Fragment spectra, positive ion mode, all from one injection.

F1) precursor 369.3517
m/z 109.101: 7 C8H13+
m/z 135.117: 10 C10H15+
m/z 147.117: 12 C11H15+
m/z 149.133: 7 C11H17+
m/z 161.133: 15 C12H17+
m/z 175.149: 8 C13H19+
m/z 215.180: 6 C16H23+
m/z 243.211: 6 C18H27+
m/z 259.242: 6 C19H31+
m/z 369.352: 100 C27H45+ precursor
Annotation: Composition C27H45+; not identified further. Likely class: Steroids and steroid derivatives. Retention 30.2 min.

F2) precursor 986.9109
m/z 95.086: 11 C7H11+
m/z 97.101: 10 C7H13+
m/z 109.102: 10 C8H13+
m/z 135.117: 8 C10H15+
m/z 265.253: 18 C18H33O+
m/z 349.347: 15 C24H45O+
m/z 575.502: 7 C37H67O4+
m/z 603.537: 50 C39H71O4+
m/z 687.631: 100 C45H83O4+
m/z 734.486: 14
Annotation: [M+NH4]+ of TG 60:3, C63H116O6 (rule-based lipid annotation). Retention 30.3 min.

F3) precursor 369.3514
m/z 109.101: 7 C8H13+
m/z 135.117: 11 C10H15+
m/z 147.117: 14 C11H15+
m/z 149.133: 8 C11H17+
m/z 161.133: 15 C12H17+
m/z 175.149: 8 C13H19+
m/z 215.180: 6 C16H23+
m/z 243.211: 6 C18H27+
m/z 259.243: 6 C19H31+
m/z 369.352: 100 C27H45+ precursor
Annotation: Composition C27H45+; not identified further. Likely class: Steroids and steroid derivatives. Retention 30.5 min.

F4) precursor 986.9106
m/z 95.086: 13 C7H11+
m/z 109.101: 11 C8H13+
m/z 135.118: 8 C10H15+
m/z 163.150: 8
m/z 265.254: 18
m/z 331.337: 8 C24H43+
m/z 349.351: 8
m/z 575.505: 14 C37H67O4+
m/z 603.537: 64 C39H71O4+
m/z 687.630: 100 C45H83O4+
Annotation: Level 3: TG 60:3 | C63H116O6 | [M+NH4]+. Retention 30.5 min.

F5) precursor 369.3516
m/z 109.101: 6 C8H13+
m/z 135.117: 11 C10H15+
m/z 147.117: 13 C11H15+
m/z 149.133: 7 C11H17+
m/z 161.133: 15 C12H17+
m/z 175.148: 7 C13H19+
m/z 189.164: 6 C14H21+
m/z 243.211: 7 C18H27+
m/z 259.243: 6 C19H31+
m/z 369.352: 100 C27H45+ precursor
Annotation: Composition C27H45+; not identified further. Likely class: Steroids and steroid derivatives. Retention 30.6 min.

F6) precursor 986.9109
m/z 95.086: 27 C7H11+
m/z 109.102: 22 C8H13+
m/z 265.252: 19 C18H33O+
m/z 575.504: 16 C37H67O4+
m/z 601.521: 29 C39H69O4+
m/z 603.538: 37 C39H71O4+
m/z 687.629: 100 C45H83O4+
m/z 689.646: 41 C45H85O4+
m/z 715.649: 17 C46H85NO4+•
m/z 734.487: 17
Annotation: Lipid: TG 60:3 (C63H116O6, [M+NH4]+). Retention 30.6 min.

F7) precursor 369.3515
m/z 109.101: 6 C8H13+
m/z 135.117: 11 C10H15+
m/z 147.117: 13 C11H15+
m/z 149.133: 6 C11H17+
m/z 161.133: 14 C12H17+
m/z 175.149: 8 C13H19+
m/z 215.180: 6 C16H23+
m/z 243.212: 7 C18H27+
m/z 257.227: 5 C19H29+
m/z 369.353: 100 C27H45+ precursor
Annotation: Composition C27H45+; not identified further. Likely class: Steroids and steroid derivatives. Retention 30.7 min.

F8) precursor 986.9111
m/z 95.085: 29 C7H11+
m/z 109.101: 21 C8H13+
m/z 123.117: 16 C9H15+
m/z 601.523: 58
m/z 661.614: 27 C43H81O4+
m/z 687.628: 88 C45H83O4+
m/z 689.647: 100 C45H85O4+
m/z 733.477: 17
m/z 734.494: 36
m/z 905.265: 13
Annotation: [M+NH4]+ of TG 60:3, C63H116O6 (rule-based lipid annotation). Only the total of carbons and double bonds is known. Retention 30.8 min.

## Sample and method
Source: Homo sapiens
MS platform: LTQ Orbitrap Velos
Strain: Huh7 cell line
Dose: 5 uM
Method: positive ion mode lipidomics, LC-MS/MS
Time: 72 h
Material: cultured cells (lipid extract)
Dataset: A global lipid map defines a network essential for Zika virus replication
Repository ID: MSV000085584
